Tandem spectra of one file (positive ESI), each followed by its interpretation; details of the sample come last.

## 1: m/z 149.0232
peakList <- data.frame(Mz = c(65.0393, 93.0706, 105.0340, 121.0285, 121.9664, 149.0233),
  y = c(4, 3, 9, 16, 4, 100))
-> The ion is C8H5O3+. Estimated probability 0.99. Retention time: 11.7 min.
Peak formulas, by exact mass: m/z 149.0233 C8H5O3+ (precursor); m/z 121.0285 C7H5O2+ (loss of CO); m/z 105.0340 C7H5O+ (loss of CO2); m/z 65.0393 C5H5+ (loss of C3O3)

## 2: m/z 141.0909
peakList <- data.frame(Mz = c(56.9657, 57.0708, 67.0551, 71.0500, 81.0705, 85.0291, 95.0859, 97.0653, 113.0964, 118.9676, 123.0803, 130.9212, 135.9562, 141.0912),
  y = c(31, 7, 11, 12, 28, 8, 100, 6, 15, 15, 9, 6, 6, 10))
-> The ion is C8H13O2+. Estimated probability 1.00. Retention time: 11.8 min.
Chance of each structure: 0.09 5-Oxooctanoic acid, CCCC(=O)CCCC(=O)O as [M+H-H2O]+; 0.04 4-methyl-5-propyl-3H-furan-2-one, CCCC1=C(C)CC(=O)O1 as [M+H]+; 0.04 2,2,4,4-Tetramethylcyclobutanedione, CC1(C)C(=O)C(C)(C)C1=O as [M+H]+; 0.83 something else
Peak formulas, by exact mass: m/z 141.0912 C8H13O2+ (precursor); m/z 123.0803 C8H11O+ (loss of H2O); m/z 113.0964 C7H13O+ (loss of CO); m/z 97.0653 C6H9O+ (loss of C2H4O); m/z 95.0859 C7H11+ (loss of CH2O2); m/z 85.0291 C4H5O2+ (loss of C4H8); m/z 81.0705 C6H9+ (loss of C2H4O2); m/z 71.0500 C4H7O+ (loss of C4H6O); m/z 67.0551 C5H7+ (loss of C3H6O2); m/z 57.0708 C4H9+ (loss of C4H4O2)

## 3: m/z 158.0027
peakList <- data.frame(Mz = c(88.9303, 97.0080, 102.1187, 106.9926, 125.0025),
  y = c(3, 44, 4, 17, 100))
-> Not annotated. Retention time: 12.1 min.

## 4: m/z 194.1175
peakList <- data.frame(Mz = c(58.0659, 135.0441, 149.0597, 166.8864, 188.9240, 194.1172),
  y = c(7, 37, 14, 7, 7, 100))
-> Likely formula C11H15NO2 ([M+H]+, ion C11H16NO2+). Estimated probability 0.94. Retention time: 12.2 min.
Chance of each structure for C11H15NO2 [M+H]+: 0.07 1,3-Benzodioxolylbutanamine, CCC(N)Cc1ccc2c(c1)OCO2; 0.06 CNC(C)Cc1cccc(C(=O)O)c1 (in silico); 0.87 something else
Peak formulas, by exact mass: m/z 194.1172 C11H16NO2+ (precursor); m/z 149.0597 C9H9O2+ (loss of C2H7N); m/z 135.0441 C8H7O2+ (loss of C3H9N); m/z 58.0659 C3H8N+

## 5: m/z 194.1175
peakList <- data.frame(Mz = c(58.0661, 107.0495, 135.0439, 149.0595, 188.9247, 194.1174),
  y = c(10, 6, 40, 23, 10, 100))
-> Likely formula C11H15NO2 ([M+H]+, ion C11H16NO2+). Estimated probability 0.96. Retention time: 12.4 min.
Chance of each structure for C11H15NO2 [M+H]+: 0.27 Butyl 4-aminobenzoate, CCCCOC(=O)c1ccc(N)cc1; 0.73 something else
Peak formulas, by exact mass: m/z 194.1174 C11H16NO2+ (precursor); m/z 149.0595 C9H9O2+ (loss of C2H7N); m/z 135.0439 C8H7O2+ (loss of C3H9N); m/z 107.0495 C7H7O+ (loss of C4H9NO); m/z 58.0661 C3H8N+

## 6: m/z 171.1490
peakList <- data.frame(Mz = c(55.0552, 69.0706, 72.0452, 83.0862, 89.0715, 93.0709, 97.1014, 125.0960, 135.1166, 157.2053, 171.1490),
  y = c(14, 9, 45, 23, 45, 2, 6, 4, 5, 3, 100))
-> Likely formula C9H18N2O ([M+H]+, ion C9H19N2O+). Estimated probability 0.91. Retention time: 12.4 min.
Chance of each structure for C9H18N2O [M+H]+: 0.49 3-Cyclohexyl-1,1-dimethylurea, CN(C)C(=O)NC1CCCCC1; 0.51 something else
Peak formulas, by exact mass: m/z 171.1490 C9H19N2O+ (precursor); m/z 125.0960 C8H13O+ (loss of CH6N2); m/z 97.1014 C7H13+ (loss of C2H6N2O); m/z 93.0709 C7H9+ (loss of C2H10N2O); m/z 89.0715 C3H9N2O+ (loss of C6H10); m/z 83.0862 C6H11+ (loss of C3H8N2O); m/z 72.0452 C3H6NO+ (loss of C6H13N); m/z 69.0706 C5H9+; m/z 55.0552 C4H7+

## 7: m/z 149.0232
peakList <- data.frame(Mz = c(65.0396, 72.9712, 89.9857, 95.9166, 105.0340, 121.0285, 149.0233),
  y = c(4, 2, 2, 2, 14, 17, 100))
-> The ion is C8H5O3+. Estimated probability 1.00. Retention time: 12.4 min.
Peak formulas, by exact mass: m/z 149.0233 C8H5O3+ (precursor); m/z 121.0285 C7H5O2+ (loss of CO); m/z 105.0340 C7H5O+ (loss of CO2); m/z 65.0396 C5H5+ (loss of C3O3)

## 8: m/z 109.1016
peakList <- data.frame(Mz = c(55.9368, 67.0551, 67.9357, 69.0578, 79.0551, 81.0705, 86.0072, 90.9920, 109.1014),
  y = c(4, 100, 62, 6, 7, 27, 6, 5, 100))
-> The ion is C8H13+. Estimated probability 1.00. Retention time: 12.4 min.
Peak formulas, by exact mass: m/z 109.1014 C8H13+ (precursor); m/z 81.0705 C6H9+ (loss of C2H4); m/z 79.0551 C6H7+ (loss of C2H6); m/z 67.0551 C5H7+ (loss of C3H6)

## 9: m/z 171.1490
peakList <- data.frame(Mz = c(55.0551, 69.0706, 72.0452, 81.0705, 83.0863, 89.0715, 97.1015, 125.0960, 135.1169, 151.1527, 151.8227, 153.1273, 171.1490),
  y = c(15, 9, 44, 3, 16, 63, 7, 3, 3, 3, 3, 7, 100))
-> Likely formula C9H18N2O ([M+H]+, ion C9H19N2O+). Estimated probability 0.91. Retention time: 12.6 min.
Chance of each structure for C9H18N2O [M+H]+: 0.49 3-Cyclohexyl-1,1-dimethylurea, CN(C)C(=O)NC1CCCCC1; 0.51 something else
Peak formulas, by exact mass: m/z 171.1490 C9H19N2O+ (precursor); m/z 125.0960 C8H13O+ (loss of CH6N2); m/z 97.1015 C7H13+ (loss of C2H6N2O); m/z 89.0715 C3H9N2O+ (loss of C6H10); m/z 83.0863 C6H11+ (loss of C3H8N2O); m/z 81.0705 C6H9+ (loss of C3H10N2O); m/z 72.0452 C3H6NO+ (loss of C6H13N); m/z 69.0706 C5H9+; m/z 55.0551 C4H7+

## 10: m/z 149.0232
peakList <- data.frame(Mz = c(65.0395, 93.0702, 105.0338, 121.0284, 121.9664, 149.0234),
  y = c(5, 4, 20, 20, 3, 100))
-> The ion is C8H5O3+. Estimated probability 1.00. Retention time: 12.6 min.
Peak formulas, by exact mass: m/z 149.0234 C8H5O3+ (precursor); m/z 121.0284 C7H5O2+ (loss of CO); m/z 105.0338 C7H5O+ (loss of CO2); m/z 65.0395 C5H5+ (loss of C3O3)

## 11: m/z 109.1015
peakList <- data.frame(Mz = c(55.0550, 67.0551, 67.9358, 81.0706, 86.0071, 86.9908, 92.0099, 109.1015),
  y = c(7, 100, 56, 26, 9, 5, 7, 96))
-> The ion is C8H13+. Estimated probability 1.00. Retention time: 12.6 min.
Peak formulas, by exact mass: m/z 109.1015 C8H13+ (precursor); m/z 81.0706 C6H9+ (loss of C2H4); m/z 67.0551 C5H7+ (loss of C3H6); m/z 55.0550 C4H7+ (loss of C4H6)

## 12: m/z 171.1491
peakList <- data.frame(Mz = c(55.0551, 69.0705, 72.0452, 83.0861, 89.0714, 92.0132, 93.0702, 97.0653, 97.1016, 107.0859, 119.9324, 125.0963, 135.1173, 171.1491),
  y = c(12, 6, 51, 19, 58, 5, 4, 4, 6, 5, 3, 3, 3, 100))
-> Likely formula C9H18N2O ([M+H]+, ion C9H19N2O+). Estimated probability 0.90. Retention time: 12.7 min.
Chance of each structure for C9H18N2O [M+H]+: 0.49 3-Cyclohexyl-1,1-dimethylurea, CN(C)C(=O)NC1CCCCC1; 0.51 something else
Peak formulas, by exact mass: m/z 171.1491 C9H19N2O+ (precursor); m/z 125.0963 C8H13O+ (loss of CH6N2); m/z 107.0859 C8H11+ (loss of CH8N2O); m/z 97.1016 C7H13+ (loss of C2H6N2O); m/z 97.0653 C6H9O+ (loss of C3H10N2); m/z 93.0702 C7H9+ (loss of C2H10N2O); m/z 89.0714 C3H9N2O+ (loss of C6H10); m/z 83.0861 C6H11+ (loss of C3H8N2O); m/z 72.0452 C3H6NO+ (loss of C6H13N); m/z 69.0705 C5H9+; m/z 55.0551 C4H7+

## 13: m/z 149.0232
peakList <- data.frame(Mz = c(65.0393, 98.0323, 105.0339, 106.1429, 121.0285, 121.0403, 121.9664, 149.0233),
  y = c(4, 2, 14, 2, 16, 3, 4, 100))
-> The ion is C8H5O3+. Estimated probability 1.00. Retention time: 12.8 min.
Peak formulas, by exact mass: m/z 149.0233 C8H5O3+ (precursor); m/z 121.0285 C7H5O2+ (loss of CO); m/z 105.0339 C7H5O+ (loss of CO2); m/z 65.0393 C5H5+ (loss of C3O3)

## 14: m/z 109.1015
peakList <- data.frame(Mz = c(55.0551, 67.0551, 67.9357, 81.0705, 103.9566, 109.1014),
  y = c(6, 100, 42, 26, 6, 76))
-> The ion is C8H13+. Estimated probability 1.00. Retention time: 12.8 min.
Peak formulas, by exact mass: m/z 109.1014 C8H13+ (precursor); m/z 81.0705 C6H9+ (loss of C2H4); m/z 67.0551 C5H7+ (loss of C3H6); m/z 55.0551 C4H7+ (loss of C4H6)

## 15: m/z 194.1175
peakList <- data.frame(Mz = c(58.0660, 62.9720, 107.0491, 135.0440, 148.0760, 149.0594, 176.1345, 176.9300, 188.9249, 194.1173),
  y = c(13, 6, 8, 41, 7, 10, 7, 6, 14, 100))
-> The ion is C11H16NO2+. Estimated probability 0.99. Retention time: 12.9 min.
Chance of each structure for C11H15NO2 [M+H]+: 0.40 3,4-Methylenedioxy-N-methylamphetamine (MDMA), CNC(C)Cc1ccc2c(c1)OCO2; 0.07 1,3-Benzodioxolylbutanamine, CCC(N)Cc1ccc2c(c1)OCO2; 0.06 Lobivine, CN(C)CCc1ccc2c(c1)OCO2; 0.04 3,4-Methylenedioxyphentermine, CC(C)(N)Cc1ccc2c(c1)OCO2; 0.43 something else
Peak formulas, by exact mass: m/z 194.1173 C11H16NO2+ (precursor); m/z 149.0594 C9H9O2+ (loss of C2H7N); m/z 148.0760 C9H10NO+ (loss of C2H6O); m/z 135.0440 C8H7O2+ (loss of C3H9N); m/z 107.0491 C7H7O+ (loss of C4H9NO); m/z 58.0660 C3H8N+

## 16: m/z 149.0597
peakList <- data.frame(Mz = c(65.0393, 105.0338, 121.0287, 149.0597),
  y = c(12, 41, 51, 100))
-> Likely formula C9H8O2 ([M+H]+, ion C9H9O2+). Estimated probability 0.97. Retention time: 13.0 min.
Chance of each structure: 0.26 Vinyl benzoate, C=COC(=O)c1ccccc1 as [M+H]+; 0.04 CC1OC1c1ccc2c(c1)O2 as [M+H]+; 0.04 6,7-didehydro-3,4-dihydro-2H-benzo[b][1,4]dioxepine, c1ccc2c(c#1)OCCCO2 as [M+H]+; 0.04 2-Ethoxybenzoic acid, CCOc1ccccc1C(=O)O as [M+H-H2O]+; 0.62 something else
Peak formulas, by exact mass: m/z 149.0597 C9H9O2+ (precursor); m/z 121.0287 C7H5O2+ (loss of C2H4); m/z 105.0338 C7H5O+ (loss of C2H4O); m/z 65.0393 C5H5+ (loss of C4H4O2)

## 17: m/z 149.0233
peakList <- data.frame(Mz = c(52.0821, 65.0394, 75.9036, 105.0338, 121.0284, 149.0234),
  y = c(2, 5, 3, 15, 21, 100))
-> The ion is C8H5O3+. Estimated probability 0.99. Retention time: 13.0 min.
Peak formulas, by exact mass: m/z 149.0234 C8H5O3+ (precursor); m/z 121.0284 C7H5O2+ (loss of CO); m/z 105.0338 C7H5O+ (loss of CO2); m/z 65.0394 C5H5+ (loss of C3O3)

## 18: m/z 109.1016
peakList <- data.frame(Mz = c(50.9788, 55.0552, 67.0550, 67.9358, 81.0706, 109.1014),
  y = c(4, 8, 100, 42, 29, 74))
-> The ion is C8H13+. Estimated probability 1.00. Retention time: 13.1 min.
Peak formulas, by exact mass: m/z 109.1014 C8H13+ (precursor); m/z 81.0706 C6H9+ (loss of C2H4); m/z 67.0550 C5H7+ (loss of C3H6); m/z 55.0552 C4H7+ (loss of C4H6)

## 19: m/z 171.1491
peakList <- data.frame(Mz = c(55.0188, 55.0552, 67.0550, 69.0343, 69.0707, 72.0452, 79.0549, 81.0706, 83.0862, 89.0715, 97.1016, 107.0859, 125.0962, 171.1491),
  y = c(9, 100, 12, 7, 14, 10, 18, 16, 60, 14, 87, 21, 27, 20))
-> The ion is C9H19N2O+. Estimated probability 0.99. Retention time: 13.1 min.
Peak formulas, by exact mass: m/z 171.1491 C9H19N2O+ (precursor); m/z 125.0962 C8H13O+ (loss of CH6N2); m/z 107.0859 C8H11+ (loss of CH8N2O); m/z 97.1016 C7H13+ (loss of C2H6N2O); m/z 89.0715 C3H9N2O+ (loss of C6H10); m/z 83.0862 C6H11+ (loss of C3H8N2O); m/z 81.0706 C6H9+ (loss of C3H10N2O); m/z 79.0549 C6H7+ (loss of C3H12N2O); m/z 72.0452 C3H6NO+ (loss of C6H13N); m/z 69.0707 C5H9+; m/z 69.0343 C4H5O+; m/z 67.0550 C5H7+; m/z 55.0552 C4H7+; m/z 55.0188 C3H3O+

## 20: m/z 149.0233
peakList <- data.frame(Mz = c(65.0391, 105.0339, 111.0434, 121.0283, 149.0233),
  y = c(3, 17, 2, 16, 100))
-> The ion is C8H5O3+. Estimated probability 1.00. Retention time: 13.2 min.
Peak formulas, by exact mass: m/z 149.0233 C8H5O3+ (precursor); m/z 121.0283 C7H5O2+ (loss of CO); m/z 105.0339 C7H5O+ (loss of CO2); m/z 65.0391 C5H5+ (loss of C3O3)

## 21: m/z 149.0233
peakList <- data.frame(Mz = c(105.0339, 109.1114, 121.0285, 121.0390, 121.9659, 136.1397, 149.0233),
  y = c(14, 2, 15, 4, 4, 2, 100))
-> The ion is C8H5O3+. Estimated probability 0.99. Retention time: 13.4 min.
Peak formulas, by exact mass: m/z 149.0233 C8H5O3+ (precursor); m/z 121.0285 C7H5O2+ (loss of CO); m/z 105.0339 C7H5O+ (loss of CO2)

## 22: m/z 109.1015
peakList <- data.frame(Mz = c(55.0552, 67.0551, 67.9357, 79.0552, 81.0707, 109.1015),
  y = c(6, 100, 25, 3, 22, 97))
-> The ion is C8H13+. Estimated probability 1.00. Retention time: 13.4 min.
Peak formulas, by exact mass: m/z 109.1015 C8H13+ (precursor); m/z 81.0707 C6H9+ (loss of C2H4); m/z 67.0551 C5H7+ (loss of C3H6); m/z 55.0552 C4H7+ (loss of C4H6)

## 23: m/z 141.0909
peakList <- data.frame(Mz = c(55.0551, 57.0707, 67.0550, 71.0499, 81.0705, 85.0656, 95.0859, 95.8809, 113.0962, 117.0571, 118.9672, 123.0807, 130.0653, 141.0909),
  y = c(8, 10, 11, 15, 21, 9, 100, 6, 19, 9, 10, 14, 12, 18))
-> The ion is C8H13O2+. Estimated probability 1.00. Retention time: 13.5 min.
Chance of each structure for C8H14O3 [M+H-H2O]+: 0.32 4-keto-n-caprylic acid, CCCCC(=O)CCC(=O)O; 0.68 something else
Peak formulas, by exact mass: m/z 141.0909 C8H13O2+ (precursor); m/z 123.0807 C8H11O+ (loss of H2O); m/z 113.0962 C7H13O+ (loss of CO); m/z 95.0859 C7H11+ (loss of CH2O2); m/z 85.0656 C5H9O+ (loss of C3H4O); m/z 81.0705 C6H9+ (loss of C2H4O2); m/z 71.0499 C4H7O+ (loss of C4H6O); m/z 67.0550 C5H7+ (loss of C3H6O2); m/z 57.0707 C4H9+ (loss of C4H4O2); m/z 55.0551 C4H7+ (loss of C4H6O2)

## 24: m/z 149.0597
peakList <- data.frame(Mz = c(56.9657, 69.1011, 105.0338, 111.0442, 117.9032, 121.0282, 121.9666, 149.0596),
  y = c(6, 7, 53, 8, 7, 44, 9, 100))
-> The ion is C9H9O2+. Estimated probability 1.00. Retention time: 13.5 min.
Peak formulas, by exact mass: m/z 149.0596 C9H9O2+ (precursor); m/z 121.0282 C7H5O2+ (loss of C2H4); m/z 111.0442 C6H7O2+ (loss of C3H2); m/z 105.0338 C7H5O+ (loss of C2H4O)

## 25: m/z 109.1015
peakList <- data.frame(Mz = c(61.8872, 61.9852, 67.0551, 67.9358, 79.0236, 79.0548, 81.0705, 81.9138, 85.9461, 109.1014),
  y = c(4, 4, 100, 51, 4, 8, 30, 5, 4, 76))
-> The ion is C8H13+. Estimated probability 1.00. Retention time: 13.6 min.
Peak formulas, by exact mass: m/z 109.1014 C8H13+ (precursor); m/z 81.0705 C6H9+ (loss of C2H4); m/z 79.0548 C6H7+ (loss of C2H6); m/z 67.0551 C5H7+ (loss of C3H6)

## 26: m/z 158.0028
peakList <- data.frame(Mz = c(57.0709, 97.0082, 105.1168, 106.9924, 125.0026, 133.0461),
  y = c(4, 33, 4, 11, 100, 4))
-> Unassigned. Retention time: 13.6 min.

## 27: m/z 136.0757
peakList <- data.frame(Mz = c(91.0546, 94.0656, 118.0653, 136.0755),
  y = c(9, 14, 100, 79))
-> The ion is C8H10NO+. Estimated probability 1.00. Retention time: 13.7 min.
Peak formulas, by exact mass: m/z 136.0755 C8H10NO+ (precursor); m/z 118.0653 C8H8N+ (loss of H2O); m/z 94.0656 C6H8N+ (loss of C2H2O); m/z 91.0546 C7H7+ (loss of CH3NO)

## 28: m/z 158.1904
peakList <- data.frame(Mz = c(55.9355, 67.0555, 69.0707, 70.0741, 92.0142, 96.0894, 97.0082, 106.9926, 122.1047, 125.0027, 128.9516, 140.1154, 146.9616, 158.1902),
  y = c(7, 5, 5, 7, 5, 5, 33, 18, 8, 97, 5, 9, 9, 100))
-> No annotation. Retention time: 13.8 min.

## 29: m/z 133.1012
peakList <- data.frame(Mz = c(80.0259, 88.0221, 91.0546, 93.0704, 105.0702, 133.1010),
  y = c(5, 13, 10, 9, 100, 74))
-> The ion is C10H13+. Estimated probability 1.00. Retention time: 13.8 min.
Peak formulas, by exact mass: m/z 133.1010 C10H13+ (precursor); m/z 105.0702 C8H9+ (loss of C2H4); m/z 93.0704 C7H9+ (loss of C3H4); m/z 91.0546 C7H7+ (loss of C3H6)

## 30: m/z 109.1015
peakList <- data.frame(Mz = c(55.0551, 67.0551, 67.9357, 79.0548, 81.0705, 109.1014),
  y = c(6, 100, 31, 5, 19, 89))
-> The ion is C8H13+. Estimated probability 1.00. Retention time: 13.8 min.
Peak formulas, by exact mass: m/z 109.1014 C8H13+ (precursor); m/z 81.0705 C6H9+ (loss of C2H4); m/z 79.0548 C6H7+ (loss of C2H6); m/z 67.0551 C5H7+ (loss of C3H6); m/z 55.0551 C4H7+ (loss of C4H6)

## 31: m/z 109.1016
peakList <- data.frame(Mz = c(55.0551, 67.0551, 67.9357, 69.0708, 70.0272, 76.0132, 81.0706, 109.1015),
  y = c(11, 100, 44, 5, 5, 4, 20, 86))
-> The ion is C8H13+. Estimated probability 1.00. Retention time: 14.0 min.
Peak formulas, by exact mass: m/z 109.1015 C8H13+ (precursor); m/z 81.0706 C6H9+ (loss of C2H4); m/z 69.0708 C5H9+ (loss of C3H4); m/z 67.0551 C5H7+ (loss of C3H6); m/z 55.0551 C4H7+ (loss of C4H6)

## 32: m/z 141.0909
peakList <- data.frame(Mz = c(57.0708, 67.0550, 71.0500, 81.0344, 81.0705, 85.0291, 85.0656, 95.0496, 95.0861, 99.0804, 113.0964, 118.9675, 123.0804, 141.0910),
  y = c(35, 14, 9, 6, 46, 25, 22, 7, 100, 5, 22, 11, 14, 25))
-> The ion is C8H13O2+. Estimated probability 1.00. Retention time: 14.1 min.
Chance of each structure for C8H14O3 [M+H-H2O]+: 0.32 4-keto-n-caprylic acid, CCCCC(=O)CCC(=O)O; 0.68 something else
Peak formulas, by exact mass: m/z 141.0910 C8H13O2+ (precursor); m/z 123.0804 C8H11O+ (loss of H2O); m/z 113.0964 C7H13O+ (loss of CO); m/z 99.0804 C6H11O+ (loss of C2H2O); m/z 95.0861 C7H11+ (loss of CH2O2); m/z 95.0496 C6H7O+ (loss of C2H6O); m/z 85.0656 C5H9O+ (loss of C3H4O); m/z 85.0291 C4H5O2+ (loss of C4H8); m/z 81.0705 C6H9+ (loss of C2H4O2); m/z 81.0344 C5H5O+ (loss of C3H8O); m/z 71.0500 C4H7O+ (loss of C4H6O); m/z 67.0550 C5H7+ (loss of C3H6O2); m/z 57.0708 C4H9+ (loss of C4H4O2)

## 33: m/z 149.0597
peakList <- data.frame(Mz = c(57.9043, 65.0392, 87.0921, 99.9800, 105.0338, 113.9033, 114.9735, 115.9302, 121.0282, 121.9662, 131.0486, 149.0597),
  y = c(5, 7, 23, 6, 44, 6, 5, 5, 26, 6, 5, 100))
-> Likely formula C9H8O2 ([M+H]+, ion C9H9O2+). Estimated probability 0.93. Retention time: 14.1 min.
Chance of each structure for C9H8O2 [M+H]+: 0.48 Cinnamic acid, O=C(O)C=Cc1ccccc1; 0.06 Vinyl benzoate, C=COC(=O)c1ccccc1; 0.46 something else
Peak formulas, by exact mass: m/z 149.0597 C9H9O2+ (precursor); m/z 131.0486 C9H7O+ (loss of H2O); m/z 121.0282 C7H5O2+ (loss of C2H4); m/z 105.0338 C7H5O+ (loss of C2H4O); m/z 65.0392 C5H5+ (loss of C4H4O2)

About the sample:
MS platform: Q Exactive
Method: iterative inclusion list acquisition
Material: sewage sludge
Data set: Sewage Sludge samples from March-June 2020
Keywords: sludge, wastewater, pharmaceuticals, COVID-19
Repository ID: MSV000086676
